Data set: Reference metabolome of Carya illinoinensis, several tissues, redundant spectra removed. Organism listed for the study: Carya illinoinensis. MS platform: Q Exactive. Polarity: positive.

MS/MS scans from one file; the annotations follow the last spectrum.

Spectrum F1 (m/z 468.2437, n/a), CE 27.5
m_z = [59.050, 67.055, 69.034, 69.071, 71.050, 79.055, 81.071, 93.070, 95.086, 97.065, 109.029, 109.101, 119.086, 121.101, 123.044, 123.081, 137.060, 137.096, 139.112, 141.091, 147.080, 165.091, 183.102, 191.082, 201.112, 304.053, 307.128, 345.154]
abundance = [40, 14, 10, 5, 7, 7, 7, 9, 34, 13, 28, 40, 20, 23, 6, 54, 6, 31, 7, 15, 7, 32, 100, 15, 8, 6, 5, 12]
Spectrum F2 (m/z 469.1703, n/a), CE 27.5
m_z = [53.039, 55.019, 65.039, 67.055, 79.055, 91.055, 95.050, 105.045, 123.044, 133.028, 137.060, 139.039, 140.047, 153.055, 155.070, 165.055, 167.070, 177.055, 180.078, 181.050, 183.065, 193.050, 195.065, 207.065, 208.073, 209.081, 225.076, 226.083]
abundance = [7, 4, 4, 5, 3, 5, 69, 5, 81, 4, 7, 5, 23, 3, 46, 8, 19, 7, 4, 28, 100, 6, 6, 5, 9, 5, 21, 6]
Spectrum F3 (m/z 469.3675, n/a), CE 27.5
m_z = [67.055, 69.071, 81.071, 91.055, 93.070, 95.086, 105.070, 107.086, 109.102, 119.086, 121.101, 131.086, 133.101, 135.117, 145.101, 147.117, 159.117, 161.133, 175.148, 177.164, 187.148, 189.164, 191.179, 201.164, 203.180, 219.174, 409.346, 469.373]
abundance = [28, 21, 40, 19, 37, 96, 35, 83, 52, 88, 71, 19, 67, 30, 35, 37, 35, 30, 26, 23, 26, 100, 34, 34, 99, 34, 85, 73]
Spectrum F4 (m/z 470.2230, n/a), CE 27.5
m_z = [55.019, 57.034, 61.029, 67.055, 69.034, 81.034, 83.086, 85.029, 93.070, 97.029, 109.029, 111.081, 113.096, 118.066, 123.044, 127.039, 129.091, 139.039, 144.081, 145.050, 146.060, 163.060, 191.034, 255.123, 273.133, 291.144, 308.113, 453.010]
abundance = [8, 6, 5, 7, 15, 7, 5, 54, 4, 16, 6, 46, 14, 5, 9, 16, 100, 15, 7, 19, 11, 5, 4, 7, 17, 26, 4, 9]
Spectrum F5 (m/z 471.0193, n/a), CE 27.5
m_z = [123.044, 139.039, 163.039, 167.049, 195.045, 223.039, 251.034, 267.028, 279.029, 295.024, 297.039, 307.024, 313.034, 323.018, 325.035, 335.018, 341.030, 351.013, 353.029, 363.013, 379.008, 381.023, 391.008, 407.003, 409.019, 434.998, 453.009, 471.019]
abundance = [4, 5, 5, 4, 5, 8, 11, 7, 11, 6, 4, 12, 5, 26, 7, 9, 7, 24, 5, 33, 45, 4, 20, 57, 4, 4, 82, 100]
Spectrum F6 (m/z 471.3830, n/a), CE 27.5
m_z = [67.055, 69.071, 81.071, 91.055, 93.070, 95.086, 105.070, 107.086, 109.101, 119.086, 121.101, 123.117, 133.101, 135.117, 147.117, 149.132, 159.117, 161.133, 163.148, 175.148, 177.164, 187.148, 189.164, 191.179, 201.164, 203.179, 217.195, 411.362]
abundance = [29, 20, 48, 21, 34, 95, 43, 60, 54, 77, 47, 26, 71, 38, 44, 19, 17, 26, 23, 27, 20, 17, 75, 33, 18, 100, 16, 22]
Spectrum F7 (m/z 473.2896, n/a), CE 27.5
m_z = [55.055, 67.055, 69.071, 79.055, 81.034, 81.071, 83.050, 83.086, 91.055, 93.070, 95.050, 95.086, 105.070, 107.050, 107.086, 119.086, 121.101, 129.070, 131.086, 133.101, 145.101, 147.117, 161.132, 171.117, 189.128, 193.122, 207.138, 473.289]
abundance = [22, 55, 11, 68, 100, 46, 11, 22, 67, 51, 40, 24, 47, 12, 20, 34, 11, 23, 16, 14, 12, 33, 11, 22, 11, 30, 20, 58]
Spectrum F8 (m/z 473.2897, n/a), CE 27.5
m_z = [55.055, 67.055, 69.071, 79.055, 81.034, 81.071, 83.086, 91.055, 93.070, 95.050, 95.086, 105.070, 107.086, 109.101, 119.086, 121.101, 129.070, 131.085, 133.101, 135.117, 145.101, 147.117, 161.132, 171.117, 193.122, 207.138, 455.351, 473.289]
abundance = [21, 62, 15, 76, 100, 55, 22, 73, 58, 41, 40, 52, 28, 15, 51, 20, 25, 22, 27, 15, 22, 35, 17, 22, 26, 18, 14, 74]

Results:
F1 (468.2437): Ion C20H38NO11+, likely [M+NH4]+ of C20H34O11; structure open.
Assigned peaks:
  m/z 201.112 C10H17O4+
  m/z 183.102 C10H15O3+
  m/z 165.091 C10H13O2+
  m/z 147.080 C10H11O+
  m/z 141.091 C8H13O2+
  m/z 139.112 C9H15O+
  m/z 137.096 C9H13O+
  m/z 137.060 C8H9O2+
  m/z 123.081 C8H11O+
  m/z 123.044 C7H7O2+
  m/z 121.101 C9H13+
  m/z 119.086 C9H11+
  m/z 109.101 C8H13+
  m/z 109.029 C6H5O2+
  m/z 97.065 C6H9O+
  m/z 95.086 C7H11+
  m/z 93.070 C7H9+
  m/z 81.071 C6H9+
  m/z 79.055 C6H7+
  m/z 71.050 C4H7O+
  m/z 69.071 C5H9+
  m/z 69.034 C4H5O+
  m/z 67.055 C5H7+
  m/z 59.050 C3H7O+
F2 (469.1703): Composition C22H29O11+; not identified further.
Assigned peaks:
  m/z 225.076 C11H13O5+
  m/z 209.081 C11H13O4+
  m/z 207.065 C11H11O4+
  m/z 195.065 C10H11O4+
  m/z 193.050 C10H9O4+
  m/z 183.065 C9H11O4+
  m/z 181.050 C9H9O4+
  m/z 177.055 C10H9O3+
  m/z 167.070 C9H11O3+
  m/z 165.055 C9H9O3+
  m/z 155.070 C8H11O3+
  m/z 140.047 C7H8O3+•
  m/z 139.039 C7H7O3+
  m/z 137.060 C8H9O2+
  m/z 123.044 C7H7O2+
  m/z 95.050 C6H7O+
  m/z 91.055 C7H7+
  m/z 67.055 C5H7+
  m/z 55.019 C3H3O+
  m/z 53.039 C4H5+
F3 (469.3675): Putatively methyl betulonate (C31H48O3, [M+H]+): C=C(C)C1CCC2(C(=O)OC)CCC3(C)C(CCC4C5(C)CCC(=O)C(C)(C)C5CCC43C)C12. Class: Prenol lipids.
Assigned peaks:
  m/z 469.373 C31H49O3+ precursor
  m/z 409.346 C29H45O+ (C2H4O2 lost)
  m/z 203.180 C15H23+
  m/z 201.164 C15H21+
  m/z 191.179 C14H23+
  m/z 189.164 C14H21+
  m/z 187.148 C14H19+
  m/z 177.164 C13H21+
  m/z 175.148 C13H19+
  m/z 161.133 C12H17+
  m/z 159.117 C12H15+
  m/z 147.117 C11H15+
  m/z 145.101 C11H13+
  m/z 135.117 C10H15+
  m/z 133.101 C10H13+
  m/z 131.086 C10H11+
  m/z 121.101 C9H13+
  m/z 119.086 C9H11+
  m/z 109.102 C8H13+
  m/z 107.086 C8H11+
  m/z 105.070 C8H9+
  m/z 95.086 C7H11+
  m/z 93.070 C7H9+
  m/z 91.055 C7H7+
  m/z 81.071 C6H9+
  m/z 69.071 C5H9+
  m/z 67.055 C5H7+
F4 (470.2230): Ion C19H36NO12+, likely [M+NH4]+ of C19H32O12; structure open.
Assigned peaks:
  m/z 291.144 C13H23O7+
  m/z 273.133 C13H21O6+
  m/z 255.123 C13H19O5+
  m/z 191.034 C10H7O4+
  m/z 163.060 C6H11O5+
  m/z 145.050 C6H9O4+
  m/z 139.039 C7H7O3+
  m/z 129.091 C7H13O2+
  m/z 127.039 C6H7O3+
  m/z 123.044 C7H7O2+
  m/z 113.096 C7H13O+
  m/z 111.081 C7H11O+
  m/z 109.029 C6H5O2+
  m/z 97.029 C5H5O2+
  m/z 93.070 C7H9+
  m/z 85.029 C4H5O2+
  m/z 83.086 C6H11+
  m/z 81.034 C5H5O+
  m/z 69.034 C4H5O+
  m/z 67.055 C5H7+
  m/z 61.029 C2H5O2+
  m/z 57.034 C3H5O+
  m/z 55.019 C3H3O+
F5 (471.0193): Ion C21H11O13+, likely [M+H]+ of C21H10O13; structure open.
Assigned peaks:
  m/z 471.019 C21H11O13+ precursor
  m/z 341.030 C17H9O8+
  m/z 325.035 C17H9O7+
  m/z 195.045 C13H7O2+
Structure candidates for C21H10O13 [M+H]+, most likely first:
  Flavogallonic acid, O=C(O)c1cc(O)c(O)c(O)c1-c1c(O)c(O)c2oc(=O)c3cc(O)c(O)c4oc(=O)c1c2c43 0.37
  O=C(O)c1c2c(cc3oc(=O)c4c(O)c(O)c(O)c(O)c4c13)oc(=O)c1cc(O)c(O)c(O)c12 (in silico) 0.03
  not listed 0.60
F6 (471.3830): Ion C31H51O3+, likely [M+H]+ of C31H50O3; structure open. Likely class: Prenol lipids.
Assigned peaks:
  m/z 411.362 C29H47O+ (C2H4O2 lost)
  m/z 217.195 C16H25+
  m/z 203.179 C15H23+
  m/z 201.164 C15H21+
  m/z 191.179 C14H23+
  m/z 189.164 C14H21+
  m/z 187.148 C14H19+
  m/z 177.164 C13H21+
  m/z 175.148 C13H19+
  m/z 163.148 C12H19+
  m/z 161.133 C12H17+
  m/z 159.117 C12H15+
  m/z 149.132 C11H17+
  m/z 147.117 C11H15+
  m/z 135.117 C10H15+
  m/z 133.101 C10H13+
  m/z 123.117 C9H15+
  m/z 121.101 C9H13+
  m/z 119.086 C9H11+
  m/z 109.101 C8H13+
  m/z 107.086 C8H11+
  m/z 105.070 C8H9+
  m/z 95.086 C7H11+
  m/z 93.070 C7H9+
  m/z 91.055 C7H7+
  m/z 81.071 C6H9+
  m/z 69.071 C5H9+
  m/z 67.055 C5H7+
Structure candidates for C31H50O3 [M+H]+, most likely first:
  COC(=O)C12CCC(C)(C)CC1C1=CCC3C4(C)CCC(O)C(C)(C)C4CCC3(C)C1(C)CC2 0.09
  CC(=O)C12CCC(CO)C(C)C1C1=CCC3C4(C)CCC(O)C(C)(C)C4CCC3(C)C1(C)CC2 0.03
  Methyl ursolate, COC(=O)C12CCC(C)C(C)C1C1=CCC3C4(C)CCC(O)C(C)(C)C4CCC3(C)C1(C)CC2 0.03
  not listed 0.85
F7 (473.2896): Composition C28H41O6+; not identified further.
Assigned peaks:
  m/z 473.289 C28H41O6+ precursor
  m/z 207.138 C13H19O2+
  m/z 193.122 C12H17O2+
  m/z 189.128 C13H17O+
  m/z 171.117 C13H15+
  m/z 161.132 C12H17+
  m/z 147.117 C11H15+
  m/z 145.101 C11H13+
  m/z 133.101 C10H13+
  m/z 131.086 C10H11+
  m/z 129.070 C10H9+
  m/z 121.101 C9H13+
  m/z 119.086 C9H11+
  m/z 107.086 C8H11+
  m/z 107.050 C7H7O+
  m/z 105.070 C8H9+
  m/z 95.086 C7H11+
  m/z 95.050 C6H7O+
  m/z 93.070 C7H9+
  m/z 91.055 C7H7+
  m/z 83.086 C6H11+
  m/z 83.050 C5H7O+
  m/z 81.071 C6H9+
  m/z 81.034 C5H5O+
  m/z 79.055 C6H7+
  m/z 69.071 C5H9+
  m/z 67.055 C5H7+
  m/z 55.055 C4H7+
F8 (473.2897): Composition C28H41O6+; not identified further.
Assigned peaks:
  m/z 473.289 C28H41O6+ precursor
  m/z 207.138 C13H19O2+
  m/z 193.122 C12H17O2+
  m/z 171.117 C13H15+
  m/z 161.132 C12H17+
  m/z 147.117 C11H15+
  m/z 145.101 C11H13+
  m/z 135.117 C10H15+
  m/z 133.101 C10H13+
  m/z 131.085 C10H11+
  m/z 129.070 C10H9+
  m/z 121.101 C9H13+
  m/z 119.086 C9H11+
  m/z 109.101 C8H13+
  m/z 107.086 C8H11+
  m/z 105.070 C8H9+
  m/z 95.086 C7H11+
  m/z 95.050 C6H7O+
  m/z 93.070 C7H9+
  m/z 91.055 C7H7+
  m/z 83.086 C6H11+
  m/z 81.071 C6H9+
  m/z 81.034 C5H5O+
  m/z 79.055 C6H7+
  m/z 69.071 C5H9+
  m/z 67.055 C5H7+
  m/z 55.055 C4H7+
